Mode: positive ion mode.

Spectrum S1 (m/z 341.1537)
{"mz_array": [91.0542,105.0334,105.0699,121.0650,191.0860,204.0938,217.1007,218.0726,219.0816,219.1163,232.0886,245.0963,255.1173,280.1256,281.1324,295.1476,305.1326,323.1425], "intensity_array": [89,71,999,53,52,74,164,134,126,113,48,320,48,53,57,154,116,448], "annotation": ["C7H7+","C7H5O+","C8H9+","C8H9O+","C15H11+","","C17H13+","C16H10O+•","C16H11O+","C17H15+","","C18H13O+ (loss of C6H8O)","C20H15+ (loss of C4H6O2)","","C22H17+ (loss of C2H4O2)","C23H19+ (loss of CH2O2)","C24H17+ (loss of 2 H2O)","C24H19O+ (loss of H2O)"]}
ID: The ion is C24H21O2+. RT = 6.2 min

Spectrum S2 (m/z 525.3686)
{"mz_array": [55.0547,57.0702,83.0855,100.1121,107.0491,117.1385,149.0597,163.1117,178.0861,248.1646,265.1910,304.2273,321.2535,413.2427,451.2957,469.3056,525.3679], "intensity_array": [17,21,30,999,59,164,83,211,12,268,380,160,831,121,13,276,323], "annotation": ["","","","C6H14N+","C7H7O+","C6H17N2+","C9H9O2+","C11H15O+","","C15H22NO2+","C15H25N2O2+","C19H30NO2+","C19H33N2O2+","C24H33N2O4+","","C28H41N2O4+ (loss of C4H8)","C32H49N2O4+ precursor"]}
ID: Likely formula C32H48N2O4 ([M+H]+, ion C32H49N2O4+). Class: Benzene and substituted derivatives. RT = 6.1 min.
Ranked candidates for C32H48N2O4 [M+H]+: CC(C)(C)c1cc(CCC(=O)NCCCCCCNC(=O)CCc2ccc(O)c(C(C)(C)C)c2)ccc1O, p=0.48 | CCCCCC(NC(=O)CCc1ccc(O)c(C(C)(C)C)c1)NC(=O)CCc1ccc(O)c(C(C)(C)C)c1, p=0.04 | none of these, p=0.48

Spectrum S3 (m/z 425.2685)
{"mz_array": [57.0704,71.9519,95.0853,96.9206,162.8713,169.0576,215.0336,234.7784,253.1230,257.0807,309.1855,313.1431,323.2002,365.2490,369.2072,394.4770,425.2671], "intensity_array": [959,50,59,61,58,74,61,72,115,147,217,504,93,213,849,63,999], "annotation": ["C4H9+","","C7H11+","","","","C12H7O4+","","C17H17O2+","C15H13O4+","C21H25O2+","C19H21O4+","C22H27O2+","C25H33O2+ (loss of C2H4O2)","C23H29O4+ (loss of C4H8)","","C27H37O4+ precursor"]}
ID: Tentative composition C27H37O4+. RT = 7.9 min

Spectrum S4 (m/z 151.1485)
{"mz_array": [55.0547,57.0704,67.0547,69.0703,71.0859,79.0544,81.0701,91.0543,93.0700,95.0493,95.0857,105.0701,107.0857,109.0658,109.1013,123.0435,123.1167,151.1482], "intensity_array": [26,106,176,60,63,33,232,27,25,33,999,34,82,39,789,29,49,338], "annotation": ["","C4H9+ (loss of C7H10)","C5H7+ (loss of C6H12)","C5H9+ (loss of C6H10)","C5H11+ (loss of C6H8)","","C6H9+ (loss of C5H10)","","","","C7H11+ (loss of C4H8)","","C8H11+ (loss of C3H8)","","C8H13+ (loss of C3H6)","","C9H15+ (loss of C2H4)","C11H19+ precursor"]}
ID: The ion is C11H19+. RT = 4.5 min

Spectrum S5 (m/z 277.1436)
{"mz_array": [50.0213,57.0704,93.0699,108.9375,112.9251,121.1012,141.0609,161.0598,165.0487,174.1647,175.0760,203.1069,217.1226,218.1294,221.0808,277.1439], "intensity_array": [19,183,28,20,22,22,25,122,62,27,46,79,858,42,96,999], "annotation": ["","C4H9+","","","","","","C10H9O2+","","","C11H11O2+","C13H15O2+ (loss of C3H6O2)","C14H17O2+ (loss of C2H4O2)","","C12H13O4+ (loss of C4H8)","C16H21O4+ precursor"]}
ID: The ion is C16H21O4+. RT = 5.4 min

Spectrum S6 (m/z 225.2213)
{"mz_array": [55.0547,57.0340,57.0704,67.0546,69.0702,71.0494,71.0858,81.0701,83.0856,85.0649,95.0856,97.1012,99.0805,109.1012,123.1168,137.1324,207.2106,225.2211], "intensity_array": [104,110,999,209,333,562,246,398,228,945,437,109,178,296,215,125,142,125], "annotation": ["C4H7+","C3H5O+","C4H9+","C5H7+","C5H9+","C4H7O+","C5H11+","C6H9+","C6H11+","C5H9O+","C7H11+","C7H13+","C6H11O+","C8H13+","C9H15+","C10H17+ (loss of C5H12O)","C15H27+ (loss of H2O)","C15H29O+ precursor"]}
ID: The ion is C15H29O+. RT = 6.4 min

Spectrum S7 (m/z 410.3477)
{"mz_array": [57.0704,71.0858,83.0857,85.1013,89.0597,97.1010,99.1170,112.0216,133.0860,138.1825,167.9927,177.1124,183.8889,195.1230,288.7097,387.1526,393.3210,405.1645], "intensity_array": [676,999,438,914,448,51,70,47,165,52,54,286,51,146,50,77,101,57], "annotation": ["C4H9+","C5H11+","C6H11+","C6H13+","","C7H13+","C7H15+","","","","","","","C8H19O5+","","","C21H45O6+ (loss of NH3)",""]}
ID: Likely formula C21H44O6 ([M+NH4]+, ion C21H48NO6+). Class: Organooxygen compounds. RT = 6.5 min.
Ranked candidates for C21H44O6 [M+NH4]+: CCCCCCCCCCOCC(C)OCCOCCOCCOCCO (in silico), p=0.09 | CCCCCCCCCCOCCCOCCOCCOCCOCCO (in silico), p=0.05 | none of these, p=0.86

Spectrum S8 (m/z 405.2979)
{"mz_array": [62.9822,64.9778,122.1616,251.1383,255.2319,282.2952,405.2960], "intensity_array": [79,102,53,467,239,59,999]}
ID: Unknown. RT = 7.5 min

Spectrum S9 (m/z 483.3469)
{"mz_array": [57.0704,99.0805,111.0807,161.0601,179.0705,199.0751,241.0863,241.1223,255.1380,297.1489,311.2005,315.1591,351.2320,353.2117,371.2220,409.2747,427.2850,483.3458], "intensity_array": [851,199,162,158,129,135,267,113,163,251,216,190,187,311,999,232,889,305], "annotation": ["C4H9+","C6H11O+","C7H11O+","C10H9O2+","C10H11O3+","C13H11O2+","C15H13O3+","C16H17O2+","C17H19O2+","C19H21O3+","C21H27O2+","C19H23O4+","C24H31O2+","C23H29O3+","C23H31O4+","C27H37O3+ (loss of C4H10O)","C27H39O4+ (loss of C4H8)","C31H47O4+ precursor"]}
ID: The ion is C31H47O4+. RT = 8.3 min

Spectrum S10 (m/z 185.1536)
{"mz_array": [55.0547,55.9360,57.0704,67.0546,71.0859,73.0286,74.8790,81.0701,84.9600,91.8714,97.1018,123.1170,131.1001,141.1267,185.1536], "intensity_array": [11,11,156,41,164,20,11,76,20,14,16,26,12,16,999], "annotation": ["C4H7+","","C4H9+","C5H7+","C5H11+","C3H5O2+","","C6H9+","","","C7H13+ (loss of C4H8O2)","C9H15+ (loss of C2H6O2)","","C9H17O+ (loss of C2H4O)","C11H21O2+ precursor"]}
ID: The ion is C11H21O2+. RT = 5.7 min

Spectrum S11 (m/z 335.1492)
{"mz_array": [55.0547,83.0856,119.0858,149.0598,177.0550,191.0703,205.0496,221.0803,222.0526,237.0754,238.0470,247.0962,253.0701,257.1176,265.0703,275.1282,289.1437,335.1488], "intensity_array": [317,293,137,999,327,922,263,162,293,213,347,240,150,188,657,434,837,599], "annotation": ["C4H7+","C6H11+","C9H11+","C9H9O2+","C10H9O3+","C11H11O3+","C11H9O4+","C12H13O4+","C11H10O5+•","C12H13O5+ (loss of C6H10O)","C11H10O6+•","C14H15O4+ (loss of C4H8O2)","C12H13O6+ (loss of C6H10)","C16H17O3+ (loss of C2H6O3)","C13H13O6+ (loss of C5H10)","C16H19O4+ (loss of C2H4O2)","C17H21O4+ (loss of CH2O2)","C18H23O6+ precursor"]}
ID: The ion is C18H23O6+. RT = 4.8 min

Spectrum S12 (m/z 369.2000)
{"mz_array": [82.0895,163.0323,164.0405,191.1430,257.0753,274.8979,313.1355,369.1992], "intensity_array": [20,72,30,38,29,23,127,999], "annotation": ["","C8H7N2S+","C8H8N2S+•","C13H19O+","C14H13N2OS+","","C18H21N2OS+ (loss of C4H8)","C22H29N2OS+ precursor"]}
ID: Likely formula C22H28N2OS ([M+H]+, ion C22H29N2OS+). RT = 5.8 min.
Ranked candidates for C22H28N2OS [M+H]+: Cc1sc(N=Cc2cc(C(C)(C)C)c(O)c(C(C)(C)C)c2)c(C#N)c1C, p=0.13 | CCCCSc1nc2c(c(=O)[nH]1)C1(CCCCC1)Cc1ccc(C)cc1-2, p=0.04 | CCCCSc1nc2c(c(=O)n1CC)C1(CCCC1)Cc1ccccc1-2, p=0.04 | CSc1nc2c(c(=O)n1CC(C)C)C1(CCCCC1)Cc1ccccc1-2, p=0.04 | none of these, p=0.75

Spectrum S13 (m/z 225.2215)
{"mz_array": [55.0547,57.0704,67.0515,67.0546,69.0703,71.0495,71.0858,81.0700,83.0854,85.0651,85.1013,95.0856,97.1013,109.1012,111.1162,123.1171,129.0824,225.2213], "intensity_array": [96,392,29,215,217,559,191,307,134,46,117,435,87,245,35,56,27,999], "annotation": ["C4H7+","C4H9+","","C5H7+","C5H9+","C4H7O+","C5H11+","C6H9+","C6H11+","C5H9O+","C6H13+","C7H11+","C7H13+","C8H13+","C8H15+","C9H15+","","C15H29O+ precursor"]}
ID: The ion is C15H29O+. RT = 6.9 min

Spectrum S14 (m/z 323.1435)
{"mz_array": [91.0540,93.0700,95.0850,105.0700,109.1010,137.0003,181.8106,211.0730,217.1008,231.0796,232.0878,245.0962,252.9598,305.1330,323.1421], "intensity_array": [308,75,99,141,63,367,59,79,159,116,134,999,61,380,475], "annotation": ["C7H7+","C7H9+","","C8H9+","","","","","C17H13+","C17H11O+ (loss of C7H8)","C17H12O+•","C18H13O+ (loss of C6H6)","","C24H17+ (loss of H2O)","C24H19O+ precursor"]}
ID: The ion is C24H19O+. RT = 6.2 min

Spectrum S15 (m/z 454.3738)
{"mz_array": [57.0704,69.0704,71.0859,81.0701,83.0858,85.1013,89.0598,97.1012,108.8730,116.0772,121.1624,133.0859,177.1121,239.1489,282.1779,302.1288,391.8366,437.3475], "intensity_array": [720,59,833,77,534,999,881,75,58,63,58,770,96,241,54,57,64,146], "annotation": ["C4H9+","C5H9+","C5H11+","C6H9+","C6H11+","C6H13+","C4H9O2+","C7H13+","","","","C6H13O3+","C8H17O4+","C10H23O6+","","","","C23H49O7+ (loss of NH3)"]}
ID: Likely formula C23H48O7 ([M+NH4]+, ion C23H52NO7+). Class: Organooxygen compounds. RT = 6.4 min.
Ranked candidates for C23H48O7 [M+NH4]+: CCCCCCCCCCOCC(C)OCCOCCOCCOCCOCCO (in silico), p=0.17 | none of these, p=0.83

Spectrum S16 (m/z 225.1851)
{"mz_array": [55.0547,57.0703,67.0546,69.0703,71.0494,71.0858,81.0700,82.0600,83.0857,85.1013,95.0854,97.1011,109.1011,123.1169,197.1899], "intensity_array": [97,113,108,144,412,228,307,48,84,75,337,128,177,101,999], "annotation": ["C4H7+","C4H9+","C5H7+","C5H9+","C4H7O+","C5H11+","C6H9+","","C6H11+","C6H13+","C7H11+","C7H13+","C8H13+","C9H15+","C13H25O+ (loss of CO)"]}
ID: The ion is C14H25O2+. Class: Fatty Acyls. RT = 6.2 min

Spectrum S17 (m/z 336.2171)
{"mz_array": [80.0496,96.0445,124.0395,166.8987,168.0293,292.2249,332.1301,336.2178], "intensity_array": [50,40,785,17,999,16,15,451], "annotation": ["C5H6N+","","C6H6NO2+","","C7H6NO4+","","","C19H30NO4+ precursor"]}
ID: The ion is C19H30NO4+. Class: Pyridines and derivatives. RT = 7.1 min

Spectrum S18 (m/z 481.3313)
{"mz_array": [57.0704,197.0596,225.1281,233.1540,253.1215,257.0802,267.1376,281.1901,309.1851,313.1432,323.2013,341.2110,365.2487,369.2066,379.2632,425.2679,463.3220,481.3300], "intensity_array": [999,40,62,55,60,48,63,49,90,177,70,46,99,292,77,444,49,328], "annotation": ["C4H9+","C13H9O2+","C16H17O+","C15H21O2+","C17H17O2+","C15H13O4+","C18H19O2+","C20H25O+","C21H25O2+","C19H21O4+","C22H27O2+","C22H29O3+","C25H33O2+","C23H29O4+","C26H35O2+","C27H37O4+ (loss of C4H8)","C31H43O3+ (loss of H2O)","C31H45O4+ precursor"]}
ID: The ion is C31H45O4+. RT = 7.9 min

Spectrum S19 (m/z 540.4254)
{"mz_array": [57.0704,64.9778,71.0858,81.0700,84.0810,89.0600,91.8699,95.0855,102.0912,123.1169,128.1073,200.9525,283.2632,340.3210,350.0192,540.4241], "intensity_array": [69,67,44,148,62,59,60,34,277,376,40,103,444,999,50,251], "annotation": ["C4H9+","","C5H11+","C6H9+","C5H10N+","","","","C5H12NO+","C9H15+","C7H14NO+","","C18H35O2+","C21H42NO2+","","C31H58NO6+ precursor"]}
ID: Likely formula C31H57NO6 ([M+H]+, ion C31H58NO6+). Class: Fatty Acyls. RT = 7.4 min.
Ranked candidates for C31H57NO6 [M+H]+: CCCCCCCCCCCCCCCC(=O)OCCN1C(C)(C)CC(OC(=O)CCC(=O)O)CC1(C)C (in silico), p=0.23 | none of these, p=0.77

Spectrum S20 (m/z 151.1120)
{"mz_array": [57.0704,67.0547,68.9525,69.0703,79.0546,81.0337,81.0702,85.0650,91.0542,93.0701,95.0492,95.0856,105.0699,107.0855,109.0649,109.1014,133.1014,151.1119], "intensity_array": [244,58,26,26,15,560,59,94,25,39,529,103,33,30,22,54,14,999], "annotation": ["C4H9+ (loss of C6H6O)","C5H7+ (loss of C5H8O)","","C5H9+ (loss of C5H6O)","","C5H5O+ (loss of C5H10)","C6H9+ (loss of C4H6O)","C5H9O+ (loss of C5H6)","C7H7+ (loss of C3H8O)","C7H9+ (loss of C3H6O)","C6H7O+ (loss of C4H8)","C7H11+ (loss of C3H4O)","C8H9+ (loss of C2H6O)","C8H11+ (loss of C2H4O)","","C8H13+ (loss of C2H2O)","","C10H15O+ precursor"]}
ID: The ion is C10H15O+. RT = 4.6 min

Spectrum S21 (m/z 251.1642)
{"mz_array": [57.0704,59.0496,95.0490,135.0806,139.0390,175.1118,177.0911,195.1016,233.1545,251.1642], "intensity_array": [703,42,16,92,181,13,19,999,16,962], "annotation": ["C4H9+","","C6H7O+","","C7H7O3+","","C11H13O2+ (loss of C4H10O)","C11H15O3+ (loss of C4H8)","C15H21O2+ (loss of H2O)","C15H23O3+ precursor"]}
ID: 3,5-Di-Tert-Butyl-4-Hydroxybenzoic Acid, C15H22O3, [M+H]+, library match (level 2). SMILES c1c(C(=O)O)cc(C(C)(C)C)c(O)c1C(C)(C)C. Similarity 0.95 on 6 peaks. RT = 5.6 min

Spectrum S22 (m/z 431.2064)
{"mz_array": [79.0547,89.0599,91.0543,105.0696,107.0855,119.0856,133.0650,135.0804,158.9652], "intensity_array": [23,11,21,11,189,999,24,307,15], "annotation": ["","","","","C8H11+","C9H11+","","C9H11O+",""]}
ID: The ion is C24H31O7+. RT = 4.4 min

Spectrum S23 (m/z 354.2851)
{"mz_array": [55.0547,57.0704,59.0496,87.0441,89.0597,101.0961,103.0753,119.0704,163.1328,175.1326,270.1238,277.1780], "intensity_array": [16,23,165,104,16,41,999,36,38,26,14,10], "annotation": ["","","C3H7O+","C4H7O2+","","C6H13O+","C5H11O2+","","","","",""]}
ID: Likely formula C17H36O6 ([M+NH4]+, ion C17H40NO6+). Class: Organooxygen compounds. RT = 5.7 min.
Ranked candidates for C17H36O6 [M+NH4]+: CCCCOCCOCCOCOCCOCCOCCCC, p=0.42 | none of these, p=0.58

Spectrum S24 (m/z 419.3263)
{"mz_array": [57.0703,72.0447,100.1121,119.0856,120.0889,121.0919,142.1227,159.1492,163.1113,219.1742,248.1647,289.1907,304.2285,307.2016,321.2540,363.2642,391.1460,419.3267], "intensity_array": [28,33,453,88,97,30,225,999,62,72,48,27,35,535,35,911,73,148], "annotation": ["","","C6H14N+","C9H11+","","","C8H16NO+","C8H19N2O+","C11H15O+","C15H23O+","C15H22NO2+","","","C17H27N2O3+","","C21H35N2O3+ (loss of C4H8)","","C25H43N2O3+ precursor"]}
ID: Likely formula C25H42N2O3 ([M+H]+, ion C25H43N2O3+). Class: Benzene and substituted derivatives. RT = 5.6 min.
Ranked candidates for C25H42N2O3 [M+H]+: CC(=O)NCCCCCCNC(=O)CCc1cc(C(C)(C)C)c(O)c(C(C)(C)C)c1 (in silico), p=0.18 | none of these, p=0.82

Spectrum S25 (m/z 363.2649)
{"mz_array": [61.9806,63.9144,72.0448,81.8791,83.0856,90.9765,100.1121,107.0488,142.1228,149.0597,159.1493,163.1118,248.1657,307.2016,321.2538,345.2519,363.2643], "intensity_array": [19,18,37,26,21,43,540,36,285,45,999,135,51,556,30,27,321], "annotation": ["","","","","","","C6H14N+","","C8H16NO+","C9H9O2+","C8H19N2O+","C11H15O+","C15H22NO2+","C17H27N2O3+ (loss of C4H8)","","","C21H35N2O3+ precursor"]}
ID: Tentative composition C21H35N2O3+. RT = 4.6 min

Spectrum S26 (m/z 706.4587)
{"mz_array": [71.0859,87.0442,89.0598,95.0158,99.0807,133.0858,143.1068,177.1123,187.1330], "intensity_array": [37,45,235,14,18,122,999,27,13], "annotation": ["","C4H7O2+","C4H9O2+","","","C6H13O3+","C8H15O2+","",""]}
ID: Likely formula C32H64O15 ([M+NH4]+, ion C32H68NO15+). RT = 4.6 min.
Ranked candidates for C32H64O15 [M+NH4]+: CCCCCC(=O)OCCOCCOCCOCCOCCOCCOCCOCCOCCOCCOCCOCCOCCO (in silico), p=0.18 | none of these, p=0.82

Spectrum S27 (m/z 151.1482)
{"mz_array": [57.0704,67.0546,69.0703,81.0700,86.9515,91.0552,95.0493,95.0855,105.0698,107.0854,107.0926,109.0650,109.1012,122.1094,123.1167,128.0190,151.1481], "intensity_array": [292,85,19,66,10,12,18,532,19,48,11,10,713,12,107,14,999], "annotation": ["C4H9+ (loss of C7H10)","C5H7+ (loss of C6H12)","","C6H9+ (loss of C5H10)","","","","C7H11+ (loss of C4H8)","","C8H11+ (loss of C3H8)","","","C8H13+ (loss of C3H6)","","C9H15+ (loss of C2H4)","","C11H19+ precursor"]}
ID: The ion is C11H19+. RT = 5.2 min

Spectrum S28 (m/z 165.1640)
{"mz_array": [55.0548,57.0704,67.0546,69.0703,71.0861,81.0701,83.0860,93.0699,95.0856,107.0854,109.1013,119.0858,121.1012,123.0804,123.1168,142.0248,148.0868,165.1639], "intensity_array": [38,55,463,39,31,540,30,30,891,35,999,56,35,50,316,36,41,314], "annotation": ["","C4H9+","C5H7+ (loss of C7H14)","","","C6H9+ (loss of C6H12)","","","C7H11+ (loss of C5H10)","","C8H13+ (loss of C4H8)","","","","C9H15+ (loss of C3H6)","","","C12H21+ precursor"]}
ID: The ion is C12H21+. RT = 4.9 min

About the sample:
Source given for the study: environmental samples
Acquired on: Q Exactive
Run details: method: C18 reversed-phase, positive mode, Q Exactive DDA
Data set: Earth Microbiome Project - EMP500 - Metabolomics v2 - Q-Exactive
